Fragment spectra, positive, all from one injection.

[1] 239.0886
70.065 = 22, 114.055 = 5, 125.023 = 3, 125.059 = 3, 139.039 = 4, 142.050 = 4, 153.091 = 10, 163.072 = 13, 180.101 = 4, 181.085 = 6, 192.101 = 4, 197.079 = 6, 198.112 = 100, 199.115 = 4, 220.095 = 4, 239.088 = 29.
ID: Unassigned. Retention 3.0 min.

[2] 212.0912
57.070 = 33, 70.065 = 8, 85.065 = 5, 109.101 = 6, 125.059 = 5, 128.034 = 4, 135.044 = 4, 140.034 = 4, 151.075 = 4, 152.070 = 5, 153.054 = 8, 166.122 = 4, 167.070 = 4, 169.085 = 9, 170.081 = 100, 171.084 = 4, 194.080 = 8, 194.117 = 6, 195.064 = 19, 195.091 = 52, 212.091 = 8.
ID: Ion formula C10H14NO4+; adduct and structure open. (p = 0.99). Retention 3.0 min.
Annotated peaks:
- 212.091 C10H14NO4+ (precursor)
- 195.064 C10H11O4+ (NH3 lost)
- 194.080 C10H12NO3+ (H2O lost)
- 170.081 C8H12NO3+ (C2H2O lost)
- 169.085 C9H13O3+ (HNCO lost)
- 167.070 C9H11O3+ (CH3NO lost)
- 153.054 C8H9O3+ (C2H5NO lost)
- 152.070 C8H10NO2+ (C2H4O2 lost)
- 125.059 C7H9O2+ (C3H5NO2 lost)
- 109.101 C8H13+ (C2HNO4 lost)
- 85.065 C5H9O+ (C5H5NO3 lost)
- 70.065 C4H8N+ (C6H6O4 lost)
- 57.070 C4H9+ (C6H5NO4 lost)

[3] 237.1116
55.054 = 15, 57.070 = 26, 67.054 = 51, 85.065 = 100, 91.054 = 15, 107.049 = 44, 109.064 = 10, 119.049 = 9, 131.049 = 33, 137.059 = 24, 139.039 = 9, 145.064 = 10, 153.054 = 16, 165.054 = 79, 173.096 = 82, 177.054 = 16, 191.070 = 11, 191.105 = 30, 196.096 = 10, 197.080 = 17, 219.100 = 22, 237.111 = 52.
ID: Ion formula C13H17O4+; adduct and structure open. (p = 1.00). Retention 3.0 min.
Annotated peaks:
- 237.111 C13H17O4+ (precursor)
- 197.080 C10H13O4+ (C3H4 lost)
- 191.105 C12H15O2+ (CH2O2 lost)
- 191.070 C11H11O3+ (C2H6O lost)
- 177.054 C10H9O3+ (C3H8O lost)
- 173.096 C12H13O+ (CH2O2 + H2O lost)
- 165.054 C9H9O3+ (C4H8O lost)
- 153.054 C8H9O3+ (C5H8O lost)
- 145.064 C10H9O+ (C3H8O3 lost)
- 139.039 C7H7O3+ (C6H10O lost)
- 137.059 C8H9O2+ (C5H8O2 lost)
- 131.049 C9H7O+ (C4H10O3 lost)
- 119.049 C8H7O+ (C5H10O3 lost)
- 109.064 C7H9O+ (C6H8O3 lost)
- 107.049 C7H7O+ (C6H10O3 lost)
- 91.054 C7H7+ (C6H10O4 lost)
- 85.065 C5H9O+ (C8H8O3 lost)
- 67.054 C5H7+ (C8H10O4 lost)
- 57.070 C4H9+ (C9H8O4 lost)
- 55.054 C4H7+ (C9H10O4 lost)

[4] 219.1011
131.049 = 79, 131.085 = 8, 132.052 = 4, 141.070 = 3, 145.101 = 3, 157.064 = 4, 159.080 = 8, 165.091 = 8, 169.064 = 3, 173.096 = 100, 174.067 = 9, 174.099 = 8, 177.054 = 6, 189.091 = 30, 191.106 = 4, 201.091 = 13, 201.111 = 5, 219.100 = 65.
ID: Ion formula C13H15O3+; adduct and structure open. (p = 1.00). Retention 3.0 min.
Annotated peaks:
- 219.100 C13H15O3+ (precursor)
- 201.091 C13H13O2+ (H2O lost)
- 191.106 C12H15O2+ (CO lost)
- 189.091 C12H13O2+ (CH2O lost)
- 177.054 C10H9O3+ (C3H6 lost)
- 173.096 C12H13O+ (CH2O2 lost)
- 165.091 C10H13O2+ (C3H2O lost)
- 159.080 C11H11O+ (C2H4O2 lost)
- 157.064 C11H9O+ (C2H6O2 lost)
- 131.085 C10H11+ (C3H4O3 lost)
- 131.049 C9H7O+ (C4H8O2 lost)

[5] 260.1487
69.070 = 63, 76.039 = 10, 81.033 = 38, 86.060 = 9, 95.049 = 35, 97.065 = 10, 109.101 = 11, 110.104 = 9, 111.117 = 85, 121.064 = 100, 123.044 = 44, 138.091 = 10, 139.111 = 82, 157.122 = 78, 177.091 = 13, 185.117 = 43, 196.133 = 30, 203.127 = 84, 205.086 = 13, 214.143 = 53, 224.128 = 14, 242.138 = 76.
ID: Ion C12H22NO5+, likely [M+H]+ of C12H21NO5; structure open. Class: Carboxylic acids and derivatives. (p = 0.99). Retention 3.1 min.
Annotated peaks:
- 242.138 C12H20NO4+ (H2O lost)
- 224.128 C12H18NO3+ (2 H2O lost)
- 214.143 C11H20NO3+ (CH2O2 lost)
- 203.127 C10H19O4+ (C2H3NO lost)
- 196.133 C11H18NO2+ (CH2O2 + H2O lost)
- 185.117 C10H17O3+ (C2H5NO2 lost)
- 177.091 C11H13O2+ (CH9NO3 lost)
- 157.122 C9H17O2+ (C3H5NO3 lost)
- 139.111 C9H15O+ (C3H7NO4 lost)
- 138.091 C8H12NO+ (C4H10O4 lost)
- 123.044 C7H7O2+ (C5H15NO3 lost)
- 121.064 C8H9O+ (C4H13NO4 lost)
- 111.117 C8H15+ (C4H7NO5 lost)
- 109.101 C8H13+ (C4H9NO5 lost)
- 97.065 C6H9O+ (C6H13NO4 lost)
- 95.049 C6H7O+ (C6H15NO4 lost)
- 86.060 C4H8NO+ (C8H14O4 lost)
- 81.033 C5H5O+ (C7H17NO4 lost)
- 76.039 C2H6NO2+ (C10H16O3 lost)
- 69.070 C5H9+ (C7H13NO5 lost)

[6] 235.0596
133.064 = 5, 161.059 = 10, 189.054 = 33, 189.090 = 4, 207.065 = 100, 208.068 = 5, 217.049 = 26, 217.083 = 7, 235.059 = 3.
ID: Ion C12H11O5+, likely [M+H]+ of C12H10O5; structure open. (p = 0.87). Retention 3.1 min.
Annotated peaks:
- 235.059 C12H11O5+ (precursor)
- 217.049 C12H9O4+ (H2O lost)
- 207.065 C11H11O4+ (CO lost)
- 189.054 C11H9O3+ (CH2O2 lost)
- 161.059 C10H9O2+ (C2H2O3 lost)
- 133.064 C9H9O+ (C3H2O4 lost)

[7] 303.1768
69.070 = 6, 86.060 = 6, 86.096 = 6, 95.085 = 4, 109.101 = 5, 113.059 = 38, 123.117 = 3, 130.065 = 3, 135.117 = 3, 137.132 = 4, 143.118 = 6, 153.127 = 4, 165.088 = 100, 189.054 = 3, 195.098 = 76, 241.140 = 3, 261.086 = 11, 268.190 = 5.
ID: Ion formula C11H23N6O4+; adduct and structure open. (p = 0.90). Retention 3.1 min.
Annotated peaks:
- 165.088 C6H9N6+ (C5H14O4 lost)
- 143.118 C7H15N2O+ (C4H8N4O3 lost)
- 113.059 C6H9O2+ (C5H14N6O2 lost)
- 86.096 C5H12N+
- 86.060 C4H8NO+
- 69.070 C5H9+

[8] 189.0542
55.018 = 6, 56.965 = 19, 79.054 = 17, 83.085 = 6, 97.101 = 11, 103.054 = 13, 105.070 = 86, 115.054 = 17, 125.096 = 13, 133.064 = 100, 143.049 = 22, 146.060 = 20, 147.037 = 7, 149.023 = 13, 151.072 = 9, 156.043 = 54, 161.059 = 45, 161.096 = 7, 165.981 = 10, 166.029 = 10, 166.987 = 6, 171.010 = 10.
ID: Ion formula C11H9O3+; adduct and structure open. (p = 1.00). Retention 3.1 min.
Annotated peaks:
- 161.059 C10H9O2+ (CO lost)
- 149.023 C8H5O3+ (C3H4 lost)
- 143.049 C10H7O+ (CH2O2 lost)
- 133.064 C9H9O+ (C2O2 lost)
- 115.054 C9H7+ (C2H2O3 lost)
- 105.070 C8H9+ (C3O3 lost)
- 103.054 C8H7+ (C3H2O3 lost)
- 55.018 C3H3O+ (C8H6O2 lost)

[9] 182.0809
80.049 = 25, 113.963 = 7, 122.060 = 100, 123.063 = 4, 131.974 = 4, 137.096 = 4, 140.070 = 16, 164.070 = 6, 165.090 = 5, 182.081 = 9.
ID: Ion C9H12NO3+, likely [M+H]+ of C9H11NO3; structure open. (p = 0.99). Retention 3.1 min.
Annotated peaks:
- 182.081 C9H12NO3+ (precursor)
- 164.070 C9H10NO2+ (H2O lost)
- 140.070 C7H10NO2+ (C2H2O lost)
- 122.060 C7H8NO+ (C2H4O2 lost)
- 80.049 C5H6N+ (C4H6O3 lost)

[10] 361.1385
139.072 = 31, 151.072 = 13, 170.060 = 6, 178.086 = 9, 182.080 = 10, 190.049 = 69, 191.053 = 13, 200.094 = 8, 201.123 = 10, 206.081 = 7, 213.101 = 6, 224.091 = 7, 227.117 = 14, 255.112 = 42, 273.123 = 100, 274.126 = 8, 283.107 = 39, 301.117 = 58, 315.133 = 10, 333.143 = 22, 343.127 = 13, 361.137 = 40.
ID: Ion C18H21N2O6+, likely [M+H]+ of C18H20N2O6; structure open. (p = 0.92). Retention 3.1 min.
Possible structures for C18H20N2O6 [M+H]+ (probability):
- CC1=C(CCC(=O)O)C(=Cc2[nH]c(C=O)c(C)c2CCC(=O)O)NC1=O (in silico) (0.09)
- Cc1c(-c2[nH]c(C=O)c(CCC(=O)O)c2C)[nH]c(C=O)c1CCC(=O)O (in silico) (0.03)
- Cc1c(C=O)[nH]c(-c2[nH]c(C=O)c(C)c2CCC(=O)O)c1CCC(=O)O (in silico) (0.03)
- not listed (0.85)
Annotated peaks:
- 361.137 C18H21N2O6+ (precursor)
- 343.127 C18H19N2O5+ (H2O lost)
- 333.143 C17H21N2O5+ (CO lost)
- 315.133 C17H19N2O4+ (CH2O2 lost)
- 301.117 C16H17N2O4+ (C2H4O2 lost)
- 283.107 C16H15N2O3+ (C2H6O3 lost)
- 273.123 C15H17N2O3+ (C3H4O3 lost)
- 255.112 C15H15N2O2+ (C3H6O4 lost)
- 227.117 C14H15N2O+ (C4H6O5 lost)
- 224.091 C11H14NO4+ (C7H7NO2 lost)
- 213.101 C13H13N2O+ (C5H8O5 lost)
- 206.081 C11H12NO3+ (C7H9NO3 lost)
- 190.049 C10H8NO3+ (C8H13NO3 lost)
- 182.080 C9H12NO3+ (C9H9NO3 lost)
- 178.086 C10H12NO2+ (C8H9NO4 lost)
- 170.060 C11H8NO+ (C7H13NO5 lost)

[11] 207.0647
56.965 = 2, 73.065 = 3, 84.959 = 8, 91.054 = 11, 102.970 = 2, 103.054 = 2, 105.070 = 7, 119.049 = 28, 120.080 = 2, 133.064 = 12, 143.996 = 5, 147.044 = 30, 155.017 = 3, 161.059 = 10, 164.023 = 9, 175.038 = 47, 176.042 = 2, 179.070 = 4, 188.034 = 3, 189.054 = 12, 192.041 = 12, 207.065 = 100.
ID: Ion formula C11H11O4+; adduct and structure open. (p = 1.00) Co-elutes with scan 6, which gives this ion as a fragment: possibly formed in the source. Retention 3.1 min.
Annotated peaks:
- 207.065 C11H11O4+ (precursor)
- 192.041 C10H8O4+•
- 189.054 C11H9O3+ (H2O lost)
- 179.070 C10H11O3+ (CO lost)
- 175.038 C10H7O3+ (CH4O lost)
- 161.059 C10H9O2+ (CH2O2 lost)
- 147.044 C9H7O2+ (C2H4O2 lost)
- 133.064 C9H9O+ (C2H2O3 lost)
- 119.049 C8H7O+ (C3H4O3 lost)
- 105.070 C8H9+ (C3H2O4 lost)
- 103.054 C8H7+ (C3H4O4 lost)
- 91.054 C7H7+ (C4H4O4 lost)

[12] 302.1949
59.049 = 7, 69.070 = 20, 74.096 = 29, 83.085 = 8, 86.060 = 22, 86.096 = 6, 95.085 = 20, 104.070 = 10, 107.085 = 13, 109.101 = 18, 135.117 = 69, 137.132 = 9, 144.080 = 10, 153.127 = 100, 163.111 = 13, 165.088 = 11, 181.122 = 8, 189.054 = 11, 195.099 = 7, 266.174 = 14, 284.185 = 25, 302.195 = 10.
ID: Ion C15H28NO5+, likely [M+H]+ of C15H27NO5; structure open. (p = 0.89). Retention 3.1 min.
Annotated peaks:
- 302.195 C15H28NO5+ (precursor)
- 284.185 C15H26NO4+ (H2O lost)
- 266.174 C15H24NO3+ (2 H2O lost)
- 181.122 C11H17O2+ (C4H11NO3 lost)
- 163.111 C11H15O+ (C4H13NO4 lost)
- 153.127 C10H17O+ (C5H11NO4 lost)
- 144.080 C10H10N+ (C5H18O5 lost)
- 137.132 C10H17+ (C5H11NO5 lost)
- 135.117 C10H15+ (C5H13NO5 lost)
- 109.101 C8H13+ (C7H15NO5 lost)
- 107.085 C8H11+ (C7H17NO5 lost)
- 104.070 C4H10NO2+ (C11H18O3 lost)
- 95.085 C7H11+
- 86.096 C5H12N+
- 86.060 C4H8NO+
- 83.085 C6H11+
- 74.096 C4H12N+
- 69.070 C5H9+
- 59.049 C3H7O+

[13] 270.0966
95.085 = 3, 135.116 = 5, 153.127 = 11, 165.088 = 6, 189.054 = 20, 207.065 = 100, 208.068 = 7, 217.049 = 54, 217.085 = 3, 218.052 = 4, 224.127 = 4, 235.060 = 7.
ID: Ion C12H16NO6+, likely [M+NH4]+ of C12H12O6; structure open. (p = 0.98). Retention 3.1 min.
Annotated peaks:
- 235.060 C12H11O5+ (H2O + NH3 lost)
- 217.049 C12H9O4+ (2 H2O + NH3 lost)
- 207.065 C11H11O4+ (CH5NO2 lost)
- 189.054 C11H9O3+ (CH7NO3 lost)
- 135.116 C10H15+ (C2HNO6 lost)

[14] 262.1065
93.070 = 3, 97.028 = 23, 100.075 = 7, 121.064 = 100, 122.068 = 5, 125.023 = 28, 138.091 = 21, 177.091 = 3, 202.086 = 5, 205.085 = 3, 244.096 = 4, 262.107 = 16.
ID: Ion formula C14H16NO4+; adduct and structure open. (p = 1.00). Retention 3.2 min.
Annotated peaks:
- 262.107 C14H16NO4+ (precursor)
- 202.086 C12H12NO2+ (C2H4O2 lost)
- 138.091 C8H12NO+ (C6H4O3 lost)
- 125.023 C6H5O3+ (C8H11NO lost)
- 121.064 C8H9O+ (C6H7NO3 lost)
- 100.075 C5H10NO+ (C9H6O3 lost)
- 97.028 C5H5O2+ (C9H11NO2 lost)

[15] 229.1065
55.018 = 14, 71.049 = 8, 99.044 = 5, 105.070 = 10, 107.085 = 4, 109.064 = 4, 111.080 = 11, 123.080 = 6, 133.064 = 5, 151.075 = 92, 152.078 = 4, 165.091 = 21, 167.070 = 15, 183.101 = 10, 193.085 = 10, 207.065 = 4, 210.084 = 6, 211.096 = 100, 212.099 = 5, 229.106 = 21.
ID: Ion C11H17O5+, likely [M+H]+ of C11H16O5; structure open. (p = 0.99). Retention 3.2 min.
Annotated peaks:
- 229.106 C11H17O5+ (precursor)
- 211.096 C11H15O4+ (H2O lost)
- 193.085 C11H13O3+ (2 H2O lost)
- 183.101 C10H15O3+ (CH2O2 lost)
- 167.070 C9H11O3+ (C2H6O2 lost)
- 165.091 C10H13O2+ (CH2O2 + H2O lost)
- 151.075 C9H11O2+ (C2H6O3 lost)
- 133.064 C9H9O+ (C2H8O4 lost)
- 123.080 C8H11O+ (C3H6O4 lost)
- 111.080 C7H11O+ (C4H6O4 lost)
- 105.070 C8H9+ (C3H8O5 lost)
- 99.044 C5H7O2+ (C6H10O3 lost)
- 71.049 C4H7O+ (C7H10O4 lost)
- 55.018 C3H3O+ (C8H14O4 lost)

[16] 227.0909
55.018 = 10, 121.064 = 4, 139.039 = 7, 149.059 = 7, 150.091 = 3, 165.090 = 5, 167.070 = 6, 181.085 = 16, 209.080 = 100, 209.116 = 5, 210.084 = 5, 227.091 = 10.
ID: Ion formula C11H15O5+; adduct and structure open. (p = 1.00). Retention 3.2 min.
Annotated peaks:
- 227.091 C11H15O5+ (precursor)
- 209.080 C11H13O4+ (H2O lost)
- 181.085 C10H13O3+ (CH2O2 lost)
- 167.070 C9H11O3+ (C2H4O2 lost)
- 165.090 C10H13O2+ (CH2O3 lost)
- 149.059 C9H9O2+ (C2H6O3 lost)
- 139.039 C7H7O3+ (C4H8O2 lost)
- 121.064 C8H9O+ (C3H6O4 lost)
- 55.018 C3H3O+ (C8H12O4 lost)

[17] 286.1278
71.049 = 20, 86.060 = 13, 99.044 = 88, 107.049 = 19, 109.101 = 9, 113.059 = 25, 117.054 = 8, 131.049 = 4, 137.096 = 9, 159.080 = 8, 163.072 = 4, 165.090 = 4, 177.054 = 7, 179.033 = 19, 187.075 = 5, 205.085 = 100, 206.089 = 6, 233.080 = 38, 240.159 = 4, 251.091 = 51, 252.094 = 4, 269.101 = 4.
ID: Ion formula C13H20NO6+; adduct and structure open. (p = 0.99). Retention 3.2 min.
Annotated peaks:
- 269.101 C13H17O6+ (NH3 lost)
- 251.091 C13H15O5+ (H2O + NH3 lost)
- 233.080 C13H13O4+ (2 H2O + NH3 lost)
- 205.085 C12H13O3+ (CH7NO3 lost)
- 187.075 C12H11O2+ (CH9NO4 lost)
- 177.054 C10H9O3+ (C3H11NO3 lost)
- 159.080 C11H11O+ (C2H9NO5 lost)
- 137.096 C9H13O+ (C4H7NO5 lost)
- 131.049 C9H7O+ (C4H13NO5 lost)
- 117.054 C5H9O3+ (C8H11NO3 lost)
- 113.059 C6H9O2+ (C7H11NO4 lost)
- 109.101 C8H13+ (C5H7NO6 lost)
- 107.049 C7H7O+ (C6H13NO5 lost)
- 99.044 C5H7O2+ (C8H13NO4 lost)
- 71.049 C4H7O+

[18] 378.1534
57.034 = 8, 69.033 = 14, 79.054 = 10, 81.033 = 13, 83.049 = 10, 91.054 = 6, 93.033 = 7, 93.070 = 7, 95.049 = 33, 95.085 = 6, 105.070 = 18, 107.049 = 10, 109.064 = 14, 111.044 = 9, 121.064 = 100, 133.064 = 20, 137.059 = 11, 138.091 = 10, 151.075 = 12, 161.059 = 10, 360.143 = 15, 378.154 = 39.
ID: Ion formula probably C19H24NO7+. (p = 0.85). Retention 3.2 min.
Annotated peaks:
- 378.154 C19H24NO7+ (precursor)
- 360.143 C19H22NO6+ (H2O lost)
- 161.059 C10H9O2+
- 151.075 C9H11O2+
- 138.091 C8H12NO+
- 137.059 C8H9O2+
- 133.064 C9H9O+
- 121.064 C8H9O+
- 111.044 C6H7O2+
- 109.064 C7H9O+
- 107.049 C7H7O+
- 105.070 C8H9+
- 95.085 C7H11+
- 95.049 C6H7O+
- 93.070 C7H9+
- 93.033 C6H5O+
- 91.054 C7H7+
- 83.049 C5H7O+
- 81.033 C5H5O+
- 79.054 C6H7+
- 69.033 C4H5O+
- 57.034 C3H5O+

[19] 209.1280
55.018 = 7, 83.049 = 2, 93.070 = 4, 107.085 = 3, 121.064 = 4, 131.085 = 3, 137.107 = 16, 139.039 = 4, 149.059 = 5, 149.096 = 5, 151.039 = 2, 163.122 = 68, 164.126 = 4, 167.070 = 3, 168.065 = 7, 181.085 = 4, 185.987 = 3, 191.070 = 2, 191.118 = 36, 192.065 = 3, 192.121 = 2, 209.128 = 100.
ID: Ion formula C11H17N2O2+; adduct and structure open. (p = 0.98). Retention 3.2 min.
Annotated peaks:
- 209.128 C11H17N2O2+ (precursor)
- 191.118 C11H15N2O+ (H2O lost)
- 163.122 C10H15N2+ (CH2O2 lost)
- 149.096 C10H13O+ (CH4N2O lost)
- 149.059 C9H9O2+ (C2H8N2 lost)
- 137.107 C8H13N2+ (C3H4O2 lost)
- 121.064 C8H9O+ (C3H8N2O lost)
- 93.070 C7H9+ (C4H8N2O2 lost)
- 55.018 C3H3O+ (C8H14N2O lost)

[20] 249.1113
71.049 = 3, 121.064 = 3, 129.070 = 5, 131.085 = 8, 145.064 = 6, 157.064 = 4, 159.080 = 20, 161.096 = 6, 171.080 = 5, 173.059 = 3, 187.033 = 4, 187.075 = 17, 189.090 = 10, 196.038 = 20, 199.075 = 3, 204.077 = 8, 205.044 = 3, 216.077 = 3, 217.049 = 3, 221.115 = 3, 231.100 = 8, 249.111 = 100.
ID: Ion formula C14H17O4+; adduct and structure open. (p = 1.00). Retention 3.2 min.
Annotated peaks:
- 249.111 C14H17O4+ (precursor)
- 231.100 C14H15O3+ (H2O lost)
- 216.077 C13H12O3+•
- 204.077 C12H12O3+•
- 199.075 C13H11O2+ (CH6O2 lost)
- 189.090 C12H13O2+ (C2H4O2 lost)
- 187.075 C12H11O2+ (C2H6O2 lost)
- 173.059 C11H9O2+ (C3H8O2 lost)
- 171.080 C12H11O+ (C2H6O3 lost)
- 161.096 C11H13O+ (C3H4O3 lost)
- 159.080 C11H11O+ (C3H6O3 lost)
- 157.064 C11H9O+ (C3H8O3 lost)
- 145.064 C10H9O+ (C4H8O3 lost)
- 131.085 C10H11+ (C4H6O4 lost)
- 129.070 C10H9+ (C4H8O4 lost)
- 121.064 C8H9O+ (C6H8O3 lost)
- 71.049 C4H7O+ (C10H10O3 lost)

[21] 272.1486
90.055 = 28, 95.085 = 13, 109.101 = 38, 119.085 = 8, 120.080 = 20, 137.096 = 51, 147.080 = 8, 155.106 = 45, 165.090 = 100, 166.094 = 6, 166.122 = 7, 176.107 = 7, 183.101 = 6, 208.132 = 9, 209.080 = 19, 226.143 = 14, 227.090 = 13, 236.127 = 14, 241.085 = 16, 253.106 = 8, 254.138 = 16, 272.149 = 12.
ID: Ion formula probably C13H22NO5+. Another ion of the same compound would help confirm this. (p = 0.68). Retention 3.2 min.
Annotated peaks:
- 272.149 C13H22NO5+ (precursor)
- 254.138 C13H20NO4+ (H2O lost)
- 236.127 C13H18NO3+ (2 H2O lost)
- 227.090 C11H15O5+ (C2H7N lost)
- 226.143 C12H20NO3+ (CH2O2 lost)
- 209.080 C11H13O4+ (C2H9NO lost)
- 208.132 C12H18NO2+ (CH2O2 + H2O lost)
- 183.101 C10H15O3+ (C3H7NO2 lost)
- 176.107 C11H14NO+ (C2H8O4 lost)
- 166.122 C10H16NO+ (C3H6O4 lost)
- 165.090 C10H13O2+ (C3H9NO3 lost)
- 155.106 C9H15O2+ (C4H7NO3 lost)
- 147.080 C10H11O+ (C3H11NO4 lost)
- 137.096 C9H13O+ (C4H9NO4 lost)
- 119.085 C9H11+ (C4H11NO5 lost)
- 109.101 C8H13+ (C5H9NO5 lost)
- 95.085 C7H11+ (C6H11NO5 lost)

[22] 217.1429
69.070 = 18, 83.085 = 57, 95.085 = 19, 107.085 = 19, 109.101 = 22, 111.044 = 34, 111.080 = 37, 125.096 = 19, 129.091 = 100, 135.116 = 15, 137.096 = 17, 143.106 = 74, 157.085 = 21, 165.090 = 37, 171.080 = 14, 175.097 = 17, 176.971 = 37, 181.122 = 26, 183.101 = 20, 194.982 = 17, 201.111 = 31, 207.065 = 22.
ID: Ion C11H21O4+, likely [M+H]+ of C11H20O4; structure open. (p = 1.00). Retention 3.3 min.
Possible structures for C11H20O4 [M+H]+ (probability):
- Undecanedioic acid, O=C(O)CCCCCCCCCC(=O)O (0.14)
- 8-O-ethyl 1-O-methyl octanedioate, CCOC(=O)CCCCCCC(=O)OC (0.04)
- azelaic acid monoethyl ester, CCOC(=O)CCCCCCCC(=O)O (0.03)
- not listed (0.79)
Annotated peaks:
- 201.111 C10H17O4+ (CH4 lost)
- 183.101 C10H15O3+ (CH6O lost)
- 181.122 C11H17O2+ (2 H2O lost)
- 165.090 C10H13O2+ (CH8O2 lost)
- 157.085 C8H13O3+ (C3H8O lost)
- 143.106 C8H15O2+ (C3H6O2 lost)
- 137.096 C9H13O+ (C2H8O3 lost)
- 135.116 C10H15+ (CH6O4 lost)
- 129.091 C7H13O2+ (C4H8O2 lost)
- 125.096 C8H13O+ (C3H8O3 lost)
- 111.080 C7H11O+ (C4H10O3 lost)
- 111.044 C6H7O2+ (C5H14O2 lost)
- 109.101 C8H13+ (C3H8O4 lost)
- 107.085 C8H11+ (C3H10O4 lost)
- 95.085 C7H11+ (C4H10O4 lost)
- 83.085 C6H11+ (C5H10O4 lost)
- 69.070 C5H9+ (C6H12O4 lost)

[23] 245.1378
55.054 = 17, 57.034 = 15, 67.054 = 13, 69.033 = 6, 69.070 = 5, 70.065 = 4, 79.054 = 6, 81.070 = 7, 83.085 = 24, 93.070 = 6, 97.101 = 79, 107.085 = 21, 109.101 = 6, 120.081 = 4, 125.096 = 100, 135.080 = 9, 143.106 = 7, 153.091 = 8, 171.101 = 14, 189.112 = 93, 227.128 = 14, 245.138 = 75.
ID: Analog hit: Diethyl 2-methyl-3-oxosuccinate | CCOC(=O)C(=O)C(C)C(=O)OCC | [M+H]+ | delta +42.0470 | +C3H6. Ion C12H21O5+, neutral C12H20O5. The link is tentative. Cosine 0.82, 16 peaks. Retention 3.3 min.
Annotated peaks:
- 245.138 C12H21O5+ (precursor)
- 189.112 C9H17O4+ (C3H4O lost)
- 171.101 C9H15O3+ (C3H6O2 lost)
- 153.091 C9H13O2+ (C3H8O3 lost)
- 135.080 C9H11O+ (C3H10O4 lost)
- 125.096 C8H13O+ (C4H8O4 lost)
- 109.101 C8H13+ (C4H8O5 lost)
- 107.085 C8H11+ (C4H10O5 lost)
- 97.101 C7H13+ (C5H8O5 lost)
- 93.070 C7H9+ (C5H12O5 lost)
- 83.085 C6H11+ (C6H10O5 lost)
- 81.070 C6H9+ (C6H12O5 lost)
- 79.054 C6H7+ (C6H14O5 lost)
- 69.070 C5H9+ (C7H12O5 lost)
- 69.033 C4H5O+ (C8H16O4 lost)
- 67.054 C5H7+ (C7H14O5 lost)
- 57.034 C3H5O+ (C9H16O4 lost)
- 55.054 C4H7+ (C8H14O5 lost)

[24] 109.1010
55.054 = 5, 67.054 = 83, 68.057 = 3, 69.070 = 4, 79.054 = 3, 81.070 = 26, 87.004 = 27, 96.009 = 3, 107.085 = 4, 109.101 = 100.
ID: Ion formula C8H13+; adduct and structure open. (p = 1.00). Retention 3.3 min.
Annotated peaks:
- 109.101 C8H13+ (precursor)
- 81.070 C6H9+ (C2H4 lost)
- 69.070 C5H9+ (C3H4 lost)
- 67.054 C5H7+ (C3H6 lost)
- 55.054 C4H7+ (C4H6 lost)

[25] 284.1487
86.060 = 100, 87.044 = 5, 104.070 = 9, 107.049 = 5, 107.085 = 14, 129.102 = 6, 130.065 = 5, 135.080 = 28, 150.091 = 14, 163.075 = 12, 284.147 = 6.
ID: Ion C14H22NO5+, likely [M+H]+ of C14H21NO5; structure open. (p = 0.92). Retention 3.3 min.
Annotated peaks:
- 284.147 C14H22NO5+ (precursor)
- 163.075 C10H11O2+ (C4H11NO3 lost)
- 150.091 C9H12NO+ (C5H10O4 lost)
- 135.080 C9H11O+ (C5H11NO4 lost)
- 130.065 C9H8N+ (C5H14O5 lost)
- 107.085 C8H11+ (C6H11NO5 lost)
- 107.049 C7H7O+ (C7H15NO4 lost)
- 104.070 C4H10NO2+ (C10H12O3 lost)
- 87.044 C4H7O2+ (C10H15NO3 lost)
- 86.060 C4H8NO+ (C10H14O4 lost)

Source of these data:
Source: Alternaria
Acquired on: Q Exactive
Study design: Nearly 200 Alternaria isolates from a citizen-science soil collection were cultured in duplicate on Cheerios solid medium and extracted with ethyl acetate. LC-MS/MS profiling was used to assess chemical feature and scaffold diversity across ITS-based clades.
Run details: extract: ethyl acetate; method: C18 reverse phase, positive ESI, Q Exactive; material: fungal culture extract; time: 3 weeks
Dataset: Chemical and Genetic Fungal Diversity
